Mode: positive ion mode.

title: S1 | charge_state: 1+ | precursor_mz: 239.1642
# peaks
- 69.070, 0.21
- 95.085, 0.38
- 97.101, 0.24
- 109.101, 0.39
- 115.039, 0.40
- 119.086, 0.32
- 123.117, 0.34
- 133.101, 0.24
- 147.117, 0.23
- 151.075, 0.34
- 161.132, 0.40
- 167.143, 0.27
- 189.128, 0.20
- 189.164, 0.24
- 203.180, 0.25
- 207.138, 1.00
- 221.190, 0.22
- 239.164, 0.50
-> Composition C14H23O3+; not identified further. Confidence 0.99. RT 1252 s.

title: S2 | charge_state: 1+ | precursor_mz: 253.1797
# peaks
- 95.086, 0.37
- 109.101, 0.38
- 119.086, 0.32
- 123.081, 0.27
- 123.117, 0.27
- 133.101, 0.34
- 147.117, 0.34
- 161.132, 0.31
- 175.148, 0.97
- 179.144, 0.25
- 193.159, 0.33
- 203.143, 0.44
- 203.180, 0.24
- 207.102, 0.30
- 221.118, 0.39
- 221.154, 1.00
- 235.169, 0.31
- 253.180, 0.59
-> Composition C15H25O3+; not identified further. Confidence 1.00. RT 1262 s.

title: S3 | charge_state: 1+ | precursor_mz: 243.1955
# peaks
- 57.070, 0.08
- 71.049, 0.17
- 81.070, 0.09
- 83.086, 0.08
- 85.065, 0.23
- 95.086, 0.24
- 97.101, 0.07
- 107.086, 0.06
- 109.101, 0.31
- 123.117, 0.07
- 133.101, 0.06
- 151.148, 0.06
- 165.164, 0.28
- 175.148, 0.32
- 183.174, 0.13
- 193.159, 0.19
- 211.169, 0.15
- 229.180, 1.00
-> Composition C14H27O3+; not identified further. Confidence 1.00. RT 1265 s.

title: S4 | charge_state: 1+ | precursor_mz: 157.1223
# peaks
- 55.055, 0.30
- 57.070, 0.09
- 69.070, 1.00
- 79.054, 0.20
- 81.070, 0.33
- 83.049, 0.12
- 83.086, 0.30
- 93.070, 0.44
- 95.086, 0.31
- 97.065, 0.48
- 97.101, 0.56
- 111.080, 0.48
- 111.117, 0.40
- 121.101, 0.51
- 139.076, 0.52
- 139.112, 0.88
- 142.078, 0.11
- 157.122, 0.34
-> Peaks explained: 139.112 C9H15O+, 121.101 C9H13+, 111.080 C7H11O+, 97.101 C7H13+, 97.065 C6H9O+, 69.070 C5H9+. C9H17O2+; most likely C9H16O2 as [M+H]+. No structure assigned. Confidence 0.97. RT 1252 s.

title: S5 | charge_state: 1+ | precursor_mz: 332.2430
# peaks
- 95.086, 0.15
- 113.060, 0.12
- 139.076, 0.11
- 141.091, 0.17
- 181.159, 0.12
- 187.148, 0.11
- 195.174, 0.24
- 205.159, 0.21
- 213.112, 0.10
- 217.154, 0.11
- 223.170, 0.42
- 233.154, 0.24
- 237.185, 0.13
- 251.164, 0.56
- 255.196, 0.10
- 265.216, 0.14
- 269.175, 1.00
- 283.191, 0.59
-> C17H34NO5+; most likely C17H30O5 as [M+NH4]+. No structure assigned. Confidence 0.96. RT 1259 s.

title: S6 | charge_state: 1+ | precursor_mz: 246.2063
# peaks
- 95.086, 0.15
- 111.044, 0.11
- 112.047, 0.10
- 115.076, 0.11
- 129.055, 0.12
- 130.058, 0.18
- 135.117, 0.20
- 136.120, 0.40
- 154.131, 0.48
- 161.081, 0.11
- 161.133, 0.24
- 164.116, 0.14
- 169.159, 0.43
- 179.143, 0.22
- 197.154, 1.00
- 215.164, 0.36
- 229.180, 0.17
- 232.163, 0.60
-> Assigned ions: 197.154 C12H21O2+, 169.159 C11H21O+. C13H28NO3+; most likely C13H24O3 as [M+NH4]+. No structure assigned. Confidence 0.96. RT 1263 s.

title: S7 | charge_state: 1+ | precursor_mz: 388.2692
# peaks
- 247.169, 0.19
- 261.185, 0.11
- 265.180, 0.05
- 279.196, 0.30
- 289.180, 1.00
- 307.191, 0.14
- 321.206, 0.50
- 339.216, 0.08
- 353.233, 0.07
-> C20H38NO6+; most likely C20H34O6 as [M+NH4]+. No structure assigned. Confidence 0.98. RT 1258 s.

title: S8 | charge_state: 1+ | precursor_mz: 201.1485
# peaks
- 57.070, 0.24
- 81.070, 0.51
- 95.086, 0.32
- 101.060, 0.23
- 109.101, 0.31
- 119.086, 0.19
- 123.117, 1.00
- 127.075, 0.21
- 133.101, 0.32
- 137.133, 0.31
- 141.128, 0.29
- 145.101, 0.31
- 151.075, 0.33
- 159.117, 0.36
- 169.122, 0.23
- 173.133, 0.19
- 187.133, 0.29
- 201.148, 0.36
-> Peaks explained: 123.117 C9H15+, 81.070 C6H9+. C11H21O3+; most likely C11H20O3 as [M+H]+. No structure assigned. Confidence 0.93. RT 1272 s.

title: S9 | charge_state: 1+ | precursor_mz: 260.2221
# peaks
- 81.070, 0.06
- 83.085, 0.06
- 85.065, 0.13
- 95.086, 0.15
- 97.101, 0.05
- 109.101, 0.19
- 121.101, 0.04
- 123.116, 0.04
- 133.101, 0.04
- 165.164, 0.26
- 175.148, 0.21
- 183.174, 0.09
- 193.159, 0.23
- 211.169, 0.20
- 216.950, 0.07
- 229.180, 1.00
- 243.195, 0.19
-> Composition C14H30NO3+; not identified further. Class: Fatty Acyls. Confidence 1.00. RT 1270 s.

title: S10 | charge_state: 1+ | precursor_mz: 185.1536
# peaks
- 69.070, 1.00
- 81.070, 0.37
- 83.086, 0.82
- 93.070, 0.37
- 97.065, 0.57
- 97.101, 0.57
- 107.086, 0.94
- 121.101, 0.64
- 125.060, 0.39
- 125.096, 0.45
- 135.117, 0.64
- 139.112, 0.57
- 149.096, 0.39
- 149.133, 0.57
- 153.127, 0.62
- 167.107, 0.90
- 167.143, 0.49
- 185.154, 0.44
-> Fragment formulas: 153.127 C10H17O+, 135.117 C10H15+, 121.101 C9H13+, 107.086 C8H11+, 83.086 C6H11+, 69.070 C5H9+. Composition C11H21O2+; not identified further. Confidence 1.00. RT 1272 s.

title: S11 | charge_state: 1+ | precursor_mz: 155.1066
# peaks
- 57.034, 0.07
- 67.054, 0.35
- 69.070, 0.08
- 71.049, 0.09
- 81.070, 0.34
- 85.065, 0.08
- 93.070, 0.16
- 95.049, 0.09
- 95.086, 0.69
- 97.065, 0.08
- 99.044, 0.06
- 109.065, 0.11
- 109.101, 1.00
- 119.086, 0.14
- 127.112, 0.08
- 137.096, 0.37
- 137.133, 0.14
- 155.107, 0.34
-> C9H15O2+; most likely C9H14O2 as [M+H]+. No structure assigned. Confidence 0.82. RT 1258 s.
Ranked candidates for C9H14O2 [M+H]+: 5-pent-1-enyloxolan-2-one, CCCC=CC1CCC(=O)O1 18% | none of these 82%

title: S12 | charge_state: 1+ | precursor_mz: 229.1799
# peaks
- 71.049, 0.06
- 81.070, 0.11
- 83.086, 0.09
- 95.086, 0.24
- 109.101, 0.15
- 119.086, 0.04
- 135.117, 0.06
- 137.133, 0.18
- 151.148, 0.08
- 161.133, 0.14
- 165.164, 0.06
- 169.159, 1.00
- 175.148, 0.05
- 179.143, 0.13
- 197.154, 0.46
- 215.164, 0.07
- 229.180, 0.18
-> Assigned ions: 197.154 C12H21O2+, 169.159 C11H21O+, 161.133 C12H17+, 137.133 C10H17+, 109.101 C8H13+, 95.086 C7H11+. Level 3: related to FA 12:1;O, with +CH2 (+14.0157 Da). Ion C13H25O3+, neutral C13H24O3. The link is tentative. RT 1255 s.

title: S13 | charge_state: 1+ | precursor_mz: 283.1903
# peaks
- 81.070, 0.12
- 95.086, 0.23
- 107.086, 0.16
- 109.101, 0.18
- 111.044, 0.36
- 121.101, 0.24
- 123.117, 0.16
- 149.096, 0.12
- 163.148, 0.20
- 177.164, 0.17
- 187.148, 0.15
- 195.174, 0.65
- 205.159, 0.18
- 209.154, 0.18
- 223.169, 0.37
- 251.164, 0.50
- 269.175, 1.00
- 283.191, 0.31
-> C16H27O4+; most likely C16H26O4 as [M+H]+. No structure assigned. Confidence 0.87. RT 1264 s.

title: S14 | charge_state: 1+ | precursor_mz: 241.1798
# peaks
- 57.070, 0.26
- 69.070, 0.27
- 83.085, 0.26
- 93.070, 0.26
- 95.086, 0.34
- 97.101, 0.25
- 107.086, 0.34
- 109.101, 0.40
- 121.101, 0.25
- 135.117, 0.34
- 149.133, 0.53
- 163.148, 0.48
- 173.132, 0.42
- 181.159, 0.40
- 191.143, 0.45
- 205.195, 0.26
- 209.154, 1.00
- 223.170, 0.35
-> Composition C14H25O3+; not identified further. Confidence 1.00. RT 1248 s.

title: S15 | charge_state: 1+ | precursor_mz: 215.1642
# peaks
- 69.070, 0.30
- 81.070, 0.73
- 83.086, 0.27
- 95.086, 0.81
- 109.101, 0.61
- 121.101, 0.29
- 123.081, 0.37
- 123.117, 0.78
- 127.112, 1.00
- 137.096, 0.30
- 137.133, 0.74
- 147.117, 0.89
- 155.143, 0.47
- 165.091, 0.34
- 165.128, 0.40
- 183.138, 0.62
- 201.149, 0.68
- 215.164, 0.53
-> C12H23O3+; most likely C12H22O3 as [M+H]+. No structure assigned. Confidence 0.96. RT 1253 s.

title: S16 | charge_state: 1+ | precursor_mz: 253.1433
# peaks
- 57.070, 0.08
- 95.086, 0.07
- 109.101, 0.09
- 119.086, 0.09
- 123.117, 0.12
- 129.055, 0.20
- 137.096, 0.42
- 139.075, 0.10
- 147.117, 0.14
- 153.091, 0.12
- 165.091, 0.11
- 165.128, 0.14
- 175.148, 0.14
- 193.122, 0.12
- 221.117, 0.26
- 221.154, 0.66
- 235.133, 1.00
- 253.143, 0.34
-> Composition C14H21O4+; not identified further. Confidence 1.00. RT 1268 s.

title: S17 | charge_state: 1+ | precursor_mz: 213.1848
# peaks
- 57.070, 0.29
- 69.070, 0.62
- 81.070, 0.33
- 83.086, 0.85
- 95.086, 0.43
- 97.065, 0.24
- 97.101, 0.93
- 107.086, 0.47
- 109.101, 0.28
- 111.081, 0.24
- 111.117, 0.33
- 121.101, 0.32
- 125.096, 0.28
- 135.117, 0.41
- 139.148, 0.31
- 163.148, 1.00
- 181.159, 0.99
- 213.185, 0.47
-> Fragment formulas: 181.159 C12H21O+, 163.148 C12H19+. Composition C13H25O2+; not identified further. Confidence 1.00. RT 1269 s.
Ranked candidates for C13H26O3 [M+H-H2O]+: methyl 5-hydroxydodecanoate, CCCCCCCC(O)CCCC(=O)OC 7% | methyl 10-hydroxydodecanoate, CCC(O)CCCCCCCCC(=O)OC 5% | methyl 4-hydroxydodecanoate, CCCCCCCCC(O)CCC(=O)OC 3% | none of these 85%

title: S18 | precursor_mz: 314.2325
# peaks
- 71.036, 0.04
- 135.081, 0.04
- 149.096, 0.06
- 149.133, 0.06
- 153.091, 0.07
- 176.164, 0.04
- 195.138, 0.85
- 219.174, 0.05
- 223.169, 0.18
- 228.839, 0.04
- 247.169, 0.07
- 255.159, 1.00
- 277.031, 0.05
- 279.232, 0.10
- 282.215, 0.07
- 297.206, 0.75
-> Unassigned. RT 1269 s.

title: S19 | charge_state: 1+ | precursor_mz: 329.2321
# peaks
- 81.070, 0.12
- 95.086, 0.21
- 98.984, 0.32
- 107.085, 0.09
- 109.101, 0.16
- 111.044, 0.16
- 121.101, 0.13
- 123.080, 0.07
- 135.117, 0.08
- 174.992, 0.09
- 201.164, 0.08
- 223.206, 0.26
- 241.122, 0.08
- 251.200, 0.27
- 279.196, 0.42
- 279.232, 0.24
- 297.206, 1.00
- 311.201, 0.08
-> Assigned ions: 297.206 C17H29O4+, 279.196 C17H27O3+, 251.200 C16H27O2+. Composition C18H33O5+; not identified further. Confidence 0.92. RT 1248 s.

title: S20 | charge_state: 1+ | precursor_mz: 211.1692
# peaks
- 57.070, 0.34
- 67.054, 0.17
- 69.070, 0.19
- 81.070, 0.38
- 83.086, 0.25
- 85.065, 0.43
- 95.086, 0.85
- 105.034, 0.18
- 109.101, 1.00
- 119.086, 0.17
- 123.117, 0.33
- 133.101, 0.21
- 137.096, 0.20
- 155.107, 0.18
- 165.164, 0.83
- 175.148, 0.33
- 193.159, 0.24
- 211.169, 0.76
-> Composition C13H23O2+; not identified further. Confidence 1.00. RT 1269 s.

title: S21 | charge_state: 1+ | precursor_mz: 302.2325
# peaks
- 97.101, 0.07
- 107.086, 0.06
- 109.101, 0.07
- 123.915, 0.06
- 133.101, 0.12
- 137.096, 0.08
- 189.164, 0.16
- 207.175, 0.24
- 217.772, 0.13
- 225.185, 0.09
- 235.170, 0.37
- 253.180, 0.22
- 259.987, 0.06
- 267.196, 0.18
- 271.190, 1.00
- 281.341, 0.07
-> C16H32NO4+; most likely C16H28O4 as [M+NH4]+. No structure assigned. Confidence 0.94. RT 1257 s.

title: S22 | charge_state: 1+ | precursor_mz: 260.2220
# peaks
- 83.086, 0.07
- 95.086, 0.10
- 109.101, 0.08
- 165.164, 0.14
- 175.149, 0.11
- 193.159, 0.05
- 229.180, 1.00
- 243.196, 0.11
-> Composition C14H30NO3+; not identified further. Confidence 1.00. RT 1249 s.

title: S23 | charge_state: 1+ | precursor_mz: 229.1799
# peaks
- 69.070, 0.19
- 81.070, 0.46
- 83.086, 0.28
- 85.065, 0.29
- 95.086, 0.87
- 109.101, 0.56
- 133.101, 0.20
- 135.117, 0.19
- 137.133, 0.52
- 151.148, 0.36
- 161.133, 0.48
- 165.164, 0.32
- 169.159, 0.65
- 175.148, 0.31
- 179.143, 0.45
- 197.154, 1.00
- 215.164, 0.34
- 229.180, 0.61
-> C13H25O3+; most likely C13H24O3 as [M+H]+. No structure assigned. Confidence 0.98. RT 1277 s.

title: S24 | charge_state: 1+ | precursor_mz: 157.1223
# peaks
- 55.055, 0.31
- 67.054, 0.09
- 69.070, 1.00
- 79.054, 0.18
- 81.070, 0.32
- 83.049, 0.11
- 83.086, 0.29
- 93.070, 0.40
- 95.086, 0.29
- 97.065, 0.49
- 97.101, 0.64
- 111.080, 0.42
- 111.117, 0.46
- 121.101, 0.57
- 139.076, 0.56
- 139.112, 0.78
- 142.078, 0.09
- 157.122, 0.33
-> Assigned ions: 139.112 C9H15O+, 97.101 C7H13+, 69.070 C5H9+. Composition C9H17O2+; not identified further. Class: Lactones. Confidence 1.00. RT 1273 s.

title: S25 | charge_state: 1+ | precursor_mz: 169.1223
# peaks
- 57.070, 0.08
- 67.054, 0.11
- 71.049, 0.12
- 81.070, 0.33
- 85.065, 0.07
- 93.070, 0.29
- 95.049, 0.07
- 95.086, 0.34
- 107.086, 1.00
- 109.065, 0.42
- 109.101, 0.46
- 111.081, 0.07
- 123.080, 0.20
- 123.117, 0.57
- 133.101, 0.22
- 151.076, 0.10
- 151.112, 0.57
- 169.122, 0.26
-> Assigned ions: 151.112 C10H15O+, 123.117 C9H15+, 109.101 C8H13+, 109.065 C7H9O+, 107.086 C8H11+, 95.086 C7H11+. Composition C10H17O2+; not identified further. Confidence 1.00. RT 1266 s.

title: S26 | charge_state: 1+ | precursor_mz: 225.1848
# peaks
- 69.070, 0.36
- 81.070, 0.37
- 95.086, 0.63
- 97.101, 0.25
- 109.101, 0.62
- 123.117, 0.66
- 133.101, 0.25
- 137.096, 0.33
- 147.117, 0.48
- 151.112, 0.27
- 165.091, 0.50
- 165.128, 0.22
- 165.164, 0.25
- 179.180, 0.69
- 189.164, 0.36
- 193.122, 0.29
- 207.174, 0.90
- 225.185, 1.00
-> Fragments: 207.174 C14H23O+, 179.180 C13H23+, 147.117 C11H15+, 123.117 C9H15+, 109.101 C8H13+, 95.086 C7H11+. Composition C14H25O2+; not identified further. Confidence 1.00. RT 1251 s.

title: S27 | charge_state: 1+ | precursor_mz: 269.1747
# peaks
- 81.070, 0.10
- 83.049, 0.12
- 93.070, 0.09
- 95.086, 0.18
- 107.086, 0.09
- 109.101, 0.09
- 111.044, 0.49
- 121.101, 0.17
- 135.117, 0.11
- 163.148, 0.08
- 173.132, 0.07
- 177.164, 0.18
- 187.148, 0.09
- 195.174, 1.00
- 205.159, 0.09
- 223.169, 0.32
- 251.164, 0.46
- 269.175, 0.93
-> Composition C15H25O4+; not identified further. Confidence 0.99. RT 1266 s.

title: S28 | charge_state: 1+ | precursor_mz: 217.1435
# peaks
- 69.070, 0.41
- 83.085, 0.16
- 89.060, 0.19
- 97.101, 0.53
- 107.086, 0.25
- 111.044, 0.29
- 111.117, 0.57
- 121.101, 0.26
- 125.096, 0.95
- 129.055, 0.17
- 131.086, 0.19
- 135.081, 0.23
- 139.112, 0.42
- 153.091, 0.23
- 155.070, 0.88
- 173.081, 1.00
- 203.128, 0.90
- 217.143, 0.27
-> C11H21O4+; most likely C11H20O4 as [M+H]+. No structure assigned. Confidence 0.95. RT 1274 s.

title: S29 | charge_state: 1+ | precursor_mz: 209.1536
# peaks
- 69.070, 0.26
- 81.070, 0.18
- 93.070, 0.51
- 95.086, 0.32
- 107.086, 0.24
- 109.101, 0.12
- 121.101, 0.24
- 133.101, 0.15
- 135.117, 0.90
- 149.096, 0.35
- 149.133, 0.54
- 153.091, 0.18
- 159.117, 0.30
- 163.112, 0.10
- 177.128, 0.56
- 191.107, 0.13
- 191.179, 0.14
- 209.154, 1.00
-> Fragment formulas: 177.128 C12H17O+, 135.117 C10H15+. Composition C13H21O2+; not identified further. May be an in-source fragment. Confidence 1.00. RT 1277 s.

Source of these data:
Source given for the study: environmental samples
Study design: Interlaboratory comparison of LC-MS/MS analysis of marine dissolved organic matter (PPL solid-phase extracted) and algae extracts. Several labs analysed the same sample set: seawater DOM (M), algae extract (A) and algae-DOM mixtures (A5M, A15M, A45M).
Run details: method: laboratory 24; extract: PPL solid-phase extraction; material: marine dissolved organic matter, PPL extract
Dataset: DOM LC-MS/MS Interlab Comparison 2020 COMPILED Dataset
